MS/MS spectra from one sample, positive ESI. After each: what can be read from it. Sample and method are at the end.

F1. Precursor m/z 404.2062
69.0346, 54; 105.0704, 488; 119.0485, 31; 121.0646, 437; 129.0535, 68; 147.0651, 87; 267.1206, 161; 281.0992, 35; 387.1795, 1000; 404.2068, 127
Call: Peaks explained: 387.1795 C22H27O6+, 267.1206 C14H19O5+, 121.0646 C8H9O+, 105.0704 C8H9+. C22H30NO6+; most likely C22H26O6 as [M+NH4]+. No structure assigned. RT = 0.5 min.
Candidates for C22H26O6 [M+NH4]+, with the chance of each: Cc1ccc(C2OC3COC(c4ccc(C)cc4)OC3C(C(O)CO)O2)cc1, p=0.47; Cc1cccc(C2OC3COC(c4cccc(C)c4)OC3C(C(O)CO)O2)c1, p=0.06; Cc1ccccc1C1OC2COC(c3ccccc3C)OC2C(C(O)CO)O1, p=0.05; Cc1ccc(C2OCC(C3OC(c4ccc(C)cc4)OC3C(O)CO)O2)cc1, p=0.04; other, p=0.38

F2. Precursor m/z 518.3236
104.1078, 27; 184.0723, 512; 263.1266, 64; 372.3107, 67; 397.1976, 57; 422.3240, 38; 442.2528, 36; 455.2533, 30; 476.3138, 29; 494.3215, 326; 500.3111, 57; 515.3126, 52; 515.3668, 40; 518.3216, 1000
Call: Fragment formulas: 500.3111 C26H47NO6P+, 455.2533 C24H40O6P+, 422.3240 C25H44NO4+, 372.3107 C21H42NO4+, 263.1266 C15H19O4+, 184.0723 C5H15NO4P+. lysophosphatidylcholine; LPC 18:3; C26H48NO7P; [M+H]+. Double-bond position and branching are not determined. RT = 1.1 min

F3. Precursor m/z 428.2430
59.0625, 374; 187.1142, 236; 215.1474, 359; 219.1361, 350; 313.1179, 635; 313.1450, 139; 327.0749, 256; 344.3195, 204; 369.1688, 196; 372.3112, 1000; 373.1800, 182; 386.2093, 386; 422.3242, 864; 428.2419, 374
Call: No annotation. RT = 1.1 min

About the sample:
Run type: pooled QC
Data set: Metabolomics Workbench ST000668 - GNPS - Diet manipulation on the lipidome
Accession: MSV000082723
